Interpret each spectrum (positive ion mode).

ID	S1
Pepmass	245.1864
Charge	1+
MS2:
55.0545 10.2 (C4H7+)
67.0544 3.2
69.0699 7.0 (C5H9+)
72.0808 100.0 (C4H10N+)
79.0541 7.7 (C6H7+)
81.0699 6.4 (C6H9+)
86.0964 56.2 (C5H12N+)
93.0699 9.6 (C7H9+)
95.0855 7.0 (C7H11+)
121.1013 17.0 (C9H13+)
132.1016 3.8
135.1161 3.8
139.1117 6.5 (C9H15O+)
145.1015 3.0
146.1176 45.6 (C7H16NO2+)
163.1117 4.7 (C11H15O+)
181.1218 4.5 (C11H17O2+)
227.1278 6.5
245.1855 11.0 (precursor)
END
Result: Likely formula C12H24N2O3 ([M+H]+, ion C12H25N2O3+). Likely class: Carboxylic acids and derivatives. Elutes at 253 s.

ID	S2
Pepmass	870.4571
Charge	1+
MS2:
70.0652 100.0 (C4H8N+)
72.0808 19.3 (C4H10N+)
84.0444 9.3 (C4H6NO+)
86.0964 15.4 (C5H12N+)
102.0550 8.9 (C4H8NO2+)
127.0867 26.2 (C6H11N2O+)
141.1022 7.3 (C7H13N2O+)
155.0816 57.1 (C7H11N2O2+)
162.0765 6.0
186.1237 7.3 (C8H16N3O2+)
197.1283 4.4 (C10H17N2O2+)
256.1293 5.8 (C11H18N3O4+)
284.1238 45.7 (C12H18N3O5+)
369.2143 5.9
397.2065 12.1 (C17H33O10+)
496.2757 5.7
610.3190 4.6
657.3450 27.0 (C29H49N6O11+)
END
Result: Likely formula C38H63N9O14 ([M+H]+, ion C38H64N9O14+). Elutes at 253 s.

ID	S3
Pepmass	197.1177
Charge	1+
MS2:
55.0180 4.9 (C3H3O+)
55.0545 5.7 (C4H7+)
57.0701 4.1 (C4H9+)
67.0542 18.1 (C5H7+)
69.0334 20.9 (C4H5O+)
69.0699 9.1 (C5H9+)
71.0492 13.3 (C4H7O+)
79.0543 8.9 (C6H7+)
81.0699 27.2 (C6H9+)
83.0490 3.8
87.0077 11.0 (C3H3O3+)
91.0543 13.2 (C7H7+)
93.0700 15.5 (C7H9+)
95.0492 14.5 (C6H7O+)
95.0856 14.6 (C7H11+)
105.0701 18.4 (C8H9+)
107.0855 11.0 (C8H11+)
109.0649 15.1 (C7H9O+)
109.1012 100.0 (C8H13+)
119.0856 29.3 (C9H11+)
122.0319 6.1
123.0806 6.2 (C8H11O+)
123.1163 5.3 (C9H15+)
127.1117 7.8 (C8H15O+)
129.0553 5.5 (C6H9O3+)
133.1013 32.8 (C10H13+)
137.0596 7.6 (C8H9O2+)
137.0961 40.2 (C9H13O+)
139.0752 4.8 (C8H11O2+)
141.0546 4.9 (C7H9O3+)
151.1117 50.4 (C10H15O+)
155.1074 3.9
179.1065 22.9 (C11H15O2+)
197.1166 21.7 (precursor)
END
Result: Ion formula C11H17O3+; adduct and structure open. Elutes at 253 s.

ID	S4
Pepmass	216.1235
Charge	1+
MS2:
55.0545 6.3 (C4H7+)
67.0543 7.1 (C5H7+)
76.0393 34.3 (C2H6NO2+)
79.0543 4.3 (C6H7+)
81.0699 68.2 (C6H9+)
95.0856 36.0 (C7H11+)
99.0805 100.0 (C6H11O+)
123.0805 8.0 (C8H11O+)
141.0911 7.0 (C8H13O2+)
152.1070 7.2 (C9H14NO+)
159.1014 3.4
170.1171 4.3 (C9H16NO2+)
198.1123 13.0 (C10H16NO3+)
216.1230 22.0 (precursor)
END
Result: Likely formula C10H17NO4 ([M+H]+, ion C10H18NO4+). Likely class: Carboxylic acids and derivatives. Elutes at 254 s.
Candidates for C10H17NO4 [M+H]+, with the chance of each: CC1CCCC(CC(=O)NCC(=O)O)O1 (in silico), p=0.09 | 2-[(2,4,5-trimethyloxolane-3-carbonyl)amino]acetic acid, CC1OC(C)C(C(=O)NCC(=O)O)C1C, p=0.03 | none of these, p=0.88

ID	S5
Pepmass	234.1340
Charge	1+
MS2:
69.0700 15.5 (C5H9+)
76.0395 8.2
79.0542 7.1 (C6H7+)
82.8963 5.2
88.0212 8.0
91.0917 5.9
93.0697 7.5 (C7H9+)
97.0647 33.2 (C6H9O+)
107.0856 45.0 (C8H11+)
109.1009 7.5 (C8H13+)
111.0802 8.3 (C7H11O+)
125.0598 67.3 (C7H9O2+)
130.0651 21.4
131.0687 60.4
143.0705 21.2 (C7H11O3+)
153.0907 48.3 (C9H13O2+)
181.0860 100.0 (C10H13O3+)
181.1216 6.7
193.0499 17.2
199.0965 76.8 (C10H15O4+)
203.7585 5.8
217.1065 23.1 (C10H17O5+)
220.7796 5.8
END
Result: Ion formula C10H20NO5+; adduct and structure open. Elutes at 254 s.

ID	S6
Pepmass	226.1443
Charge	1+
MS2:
67.0543 23.2 (C5H7+)
69.0699 10.6 (C5H9+)
76.0393 30.2
81.0699 22.4 (C6H9+)
83.0490 3.1 (C5H7O+)
107.0855 5.3 (C8H11+)
109.0649 3.2 (C7H9O+)
109.1013 100.0 (C8H13+)
112.0759 3.8 (C6H10NO+)
123.1169 24.1 (C9H15+)
124.0759 3.3 (C7H10NO+)
133.1012 3.9 (C10H13+)
151.1119 9.2 (C10H15O+)
158.0812 6.1 (C7H12NO3+)
170.0813 5.8 (C8H12NO3+)
180.1384 10.8 (C11H18NO+)
226.1436 18.1 (precursor)
END
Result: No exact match. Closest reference: 3-hydroxy-4-decenoic acid, CCCCCC=CC(O)CC(=O)O ([M+H-H2O]+ 169.1223), shifted by +57.0215 (+C2H3NO). That gives C12H20NO3+. The scaffold is a hypothesis. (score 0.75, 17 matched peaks). Elutes at 255 s.

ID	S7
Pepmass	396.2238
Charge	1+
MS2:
55.0180 3.4
55.0546 6.4 (C4H7+)
56.0498 5.1
69.0336 10.8 (C4H5O+)
69.0699 28.0 (C5H9+)
72.0809 8.8
79.0543 5.7 (C6H7+)
81.0699 7.0 (C6H9+)
83.0855 6.4 (C6H11+)
85.0285 14.4 (C4H5O2+)
87.0439 3.2
93.0701 15.2 (C7H9+)
95.0855 8.7 (C7H11+)
97.0649 4.5 (C6H9O+)
97.1010 6.1 (C7H13+)
104.0529 8.4
105.0696 3.9
107.0493 4.0 (C7H7O+)
107.0857 9.3 (C8H11+)
111.1170 13.9 (C8H15+)
119.0860 4.2 (C9H11+)
120.0807 7.4
121.1013 90.0 (C9H13+)
127.0391 3.1
129.0547 3.1
135.1169 11.3 (C10H15+)
137.1323 7.0 (C10H17+)
139.1119 23.9 (C9H15O+)
153.1276 6.7 (C10H17O+)
158.0996 7.0
163.1118 5.9 (C11H15O+)
173.1533 8.1 (C10H21O2+)
181.1224 68.1 (C11H17O2+)
199.1329 100.0 (C11H19O3+)
203.1218 15.3
231.1169 6.5
END
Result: Ion formula C17H34NO9+; adduct and structure open. Elutes at 257 s.

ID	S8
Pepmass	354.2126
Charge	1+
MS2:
55.0545 9.7 (C4H7+)
69.0700 77.9 (C5H9+)
81.0700 5.6 (C6H9+)
82.8972 3.3
85.0283 18.1 (C4H5O2+)
95.0854 4.2 (C7H11+)
107.0491 9.9 (C7H7O+)
109.0286 4.4 (C6H5O2+)
111.1170 44.6 (C8H15+)
115.0367 3.1
120.0810 3.8
121.1009 7.5 (C9H13+)
127.0391 3.5
139.1118 65.2 (C9H15O+)
139.1404 3.6
157.1224 100.0 (C9H17O2+)
161.1885 3.3
175.1325 20.7 (C9H19O3+)
186.9359 3.3
227.9594 3.4
272.1276 14.4
322.0234 3.7
END
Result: Likely formula C15H28O8 ([M+NH4]+, ion C15H32NO8+). Likely class: Fatty Acyls. Elutes at 257 s.

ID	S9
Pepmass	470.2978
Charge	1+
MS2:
70.0652 100.0 (C4H8N+)
86.0965 20.8 (C5H12N+)
143.1179 24.3 (C7H15N2O+)
171.1129 9.9 (C8H15N2O2+)
229.1547 95.1 (C11H21N2O3+)
242.1491 5.1 (C11H20N3O3+)
300.1920 8.3 (C14H26N3O4+)
END
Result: Likely formula C22H39N5O6 ([M+H]+, ion C22H40N5O6+). Likely class: Polypeptides. Elutes at 259 s.

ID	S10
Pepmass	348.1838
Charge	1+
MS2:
55.0547 5.4 (C4H7+)
67.0543 9.7 (C5H7+)
69.0699 9.4 (C5H9+)
71.0491 27.0 (C4H7O+)
79.0542 9.0 (C6H7+)
81.0700 13.5 (C6H9+)
88.0391 5.3 (C3H6NO2+)
93.0698 13.4 (C7H9+)
95.0855 15.8 (C7H11+)
97.0648 6.5 (C6H9O+)
99.0804 8.7 (C6H11O+)
105.0700 9.6 (C8H9+)
107.0855 34.0 (C8H11+)
109.0649 8.5 (C7H9O+)
109.1012 19.7 (C8H13+)
113.0963 6.1 (C7H13O+)
119.0856 12.8 (C9H11+)
121.0645 6.1 (C8H9O+)
121.1012 16.4 (C9H13+)
125.0963 16.0 (C8H13O+)
126.0220 17.6 (C2H8NO3S+)
130.0500 7.7 (C5H8NO3+)
133.1013 10.7 (C10H13+)
135.1169 10.6 (C10H15+)
137.0966 28.2 (C9H13O+)
149.0965 6.5 (C10H13O+)
149.1326 8.6 (C11H17+)
163.1112 6.6 (C11H15O+)
169.0862 10.8 (C9H13O3+)
177.1633 5.5 (C13H21+)
187.1482 9.9 (C14H19+)
195.1742 6.9 (C13H23O+)
205.1587 35.7 (C14H21O+)
223.1692 100.0 (C14H23O2+)
330.1710 6.9
348.1832 87.0 (precursor)
END
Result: Likely formula C16H29NO5S ([M+H]+, ion C16H30NO5S+). Elutes at 260 s.

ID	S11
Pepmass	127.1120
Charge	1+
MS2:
57.0337 100.0 (C3H5O+)
67.0543 8.3 (C5H7+)
81.0699 4.5 (C6H9+)
109.1012 36.9 (C8H13+)
127.1118 31.2 (precursor)
END
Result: Likely formula C8H14O ([M+H]+, ion C8H15O+). Likely class: Organooxygen compounds. Elutes at 260 s.
Candidates for C8H14O [M+H]+, with the chance of each: octenal, CCCCCC=CC=O, p=0.48 | oct-6-en-3-one, CC=CCCC(=O)CC, p=0.07 | 5-methylhept-2-enal, CCC(C)CC=CC=O, p=0.03 | none of these, p=0.42

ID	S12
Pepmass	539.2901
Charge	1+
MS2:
56.0497 5.8 (C3H6N+)
61.0108 5.0 (C2H5S+)
69.0700 5.9 (C5H9+)
70.0652 6.6 (C4H8N+)
71.0856 3.6
86.0964 100.0 (C5H12N+)
104.0529 11.1 (C4H10NS+)
120.0806 4.4 (C8H10N+)
124.1123 14.0 (C8H14N+)
136.0757 3.1
169.1336 31.8 (C9H17N2O+)
172.1155 12.0 (C9H18NS+)
217.1368 28.8 (C10H21N2OS+)
245.1315 37.8
295.1653 27.6 (C15H23N2O4+)
END
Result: Likely formula C26H42N4O6S ([M+H]+, ion C26H43N4O6S+). Elutes at 260 s.
Candidates for C26H42N4O6S [M+H]+, with the chance of each: CCC(C)C(NC(=O)C(CCSC)NC(=O)C(N)CC(C)C)C(=O)NC(Cc1ccc(O)cc1)C(=O)O (in silico), p=0.06 | CCC(C)C(N)C(=O)NC(CCSC)C(=O)NC(CC(C)C)C(=O)NC(Cc1ccc(O)cc1)C(=O)O (in silico), p=0.05 | CCC(C)C(N)C(=O)NC(CCSC)C(=O)NC(C(=O)NC(Cc1ccc(O)cc1)C(=O)O)C(C)CC (in silico), p=0.05 | none of these, p=0.84

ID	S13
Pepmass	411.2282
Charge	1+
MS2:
107.0491 22.2 (C7H7O+)
108.0808 10.7 (C7H10N+)
120.0807 5.6 (C8H10N+)
138.0914 43.9 (C8H12NO+)
162.0913 4.0 (C10H12NO+)
168.1018 11.0 (C9H14NO2+)
180.1019 100.0 (C10H14NO2+)
214.1228 3.0
274.1435 31.5 (C16H20NO3+)
305.1856 7.4 (C17H25N2O3+)
411.2274 4.7 (precursor)
END
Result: Likely formula C24H30N2O4 ([M+H]+, ion C24H31N2O4+). Elutes at 261 s.

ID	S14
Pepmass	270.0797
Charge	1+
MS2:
76.0215 6.8 (C2H6NS+)
79.0543 6.3 (C6H7+)
107.0492 100.0 (C7H7O+)
118.0322 3.0
122.0271 25.8 (C3H8NO2S+)
164.0377 24.6 (C5H10NO3S+)
END
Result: Likely formula C12H15NO4S ([M+H]+, ion C12H16NO4S+). Likely class: Carboxylic acids and derivatives. Elutes at 261 s.
Candidates for C12H15NO4S [M+H]+, with the chance of each: NC(CSC(CC(=O)O)c1ccccc1)C(=O)O (in silico), p=0.21 | none of these, p=0.79

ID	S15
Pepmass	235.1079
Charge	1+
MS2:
55.0181 7.2 (C3H3O+)
67.0544 4.4 (C5H7+)
86.0964 23.8
95.0491 10.2 (C6H7O+)
107.0491 5.6 (C7H7O+)
118.0650 7.5 (C8H8N+)
120.0814 2.1
123.0440 6.6 (C7H7O2+)
129.0548 3.9 (C6H9O3+)
141.0546 19.8 (C7H9O3+)
145.0759 10.4 (C9H9N2+)
147.0917 32.8 (C9H11N2+)
161.1074 10.8 (C10H13N2+)
173.0710 14.3 (C10H9N2O+)
174.0795 2.1
189.1024 13.1 (C11H13N2O+)
191.0815 62.8 (C10H11N2O2+)
217.0973 58.3 (C12H13N2O2+)
235.1082 100.0 (precursor)
END
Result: Ion formula C12H15N2O3+; adduct and structure open. Elutes at 262 s.

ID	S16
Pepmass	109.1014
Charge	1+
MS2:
55.0545 7.6 (C4H7+)
67.0543 100.0 (C5H7+)
69.0699 3.8
79.0543 7.0 (C6H7+)
81.0699 34.8 (C6H9+)
87.0041 9.1
107.0855 4.1
109.1012 83.0 (precursor)
END
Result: Ion formula C8H13+; adduct and structure open. Elutes at 262 s.

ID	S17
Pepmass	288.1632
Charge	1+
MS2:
67.0544 19.7 (C5H7+)
79.0542 21.1 (C6H7+)
81.0698 19.5 (C6H9+)
83.0491 42.3 (C5H7O+)
83.0854 12.7 (C6H11+)
91.0543 38.2 (C7H7+)
93.0700 32.1 (C7H9+)
95.0493 25.8 (C6H7O+)
95.0855 15.2 (C7H11+)
97.0646 26.0 (C6H9O+)
105.0700 42.5 (C8H9+)
107.0492 27.9 (C7H7O+)
107.0855 38.7 (C8H11+)
109.0649 20.0 (C7H9O+)
111.0442 11.4 (C6H7O2+)
117.0697 29.5 (C9H9+)
119.0855 13.2 (C9H11+)
121.1017 8.3 (C9H13+)
129.0699 16.7 (C10H9+)
131.0860 17.0 (C10H11+)
133.0651 29.8 (C9H9O+)
133.1012 69.0 (C10H13+)
135.0803 45.0 (C9H11O+)
139.0755 10.3 (C8H11O2+)
147.1170 33.4 (C11H15+)
151.1123 25.5 (C10H15O+)
157.1011 22.3 (C12H13+)
165.0740 7.9
165.1275 8.8 (C11H17O+)
167.0699 9.9 (C9H11O3+)
175.1120 52.3 (C12H15O+)
193.1223 55.1 (C12H17O2+)
211.1326 39.8 (C12H19O3+)
225.0949 14.9 (C12H17O2S+)
271.1364 100.0 (C14H23O3S+)
288.1640 39.6 (precursor)
END
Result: Precursor ion composition C14H26NO3S+; no structure assigned. Elutes at 263 s.

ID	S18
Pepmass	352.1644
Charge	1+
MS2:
57.0336 5.4
58.9386 4.6
67.0544 5.0
73.9286 5.4
81.0697 11.8
85.0285 15.1
86.0962 6.6
95.0852 7.9
97.0649 13.6
109.1011 8.0
120.0807 21.4 (C8H10N+)
121.0283 7.5
130.0651 46.2 (C9H8N+)
132.0807 56.0 (C9H10N+)
133.1007 5.2
137.1322 5.5
142.0656 6.3 (C10H8N+)
144.0809 49.8 (C10H10N+)
146.0594 14.8 (C9H8NO+)
158.9923 5.7
159.0918 100.0 (C10H11N2+)
160.0759 7.3 (C10H10NO+)
164.0704 7.2
167.0338 6.2
170.0602 15.0 (C11H8NO+)
183.0769 5.0
274.0917 6.1
303.8439 6.5
335.1384 47.8 (C20H19N2O3+)
END
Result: Formula C20H21N3O3, ion [M+H]+. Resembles Trp-Phe (NC(Cc1c[nH]c2ccccc12)C(=O)NC(Cc1ccccc1)C(=O)O) but not peak for peak; possibly an isomer. Belongs to Carboxylic acids and derivatives. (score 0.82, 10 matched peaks). Elutes at 264 s.

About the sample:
Species: Mus musculus
Instrument: Q Exactive
Time: day 61
Treatment: normal chow diet (control)
Method: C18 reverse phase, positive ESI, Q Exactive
Extract: methanol-water (4:1)
Material: feces
Health: healthy
Study: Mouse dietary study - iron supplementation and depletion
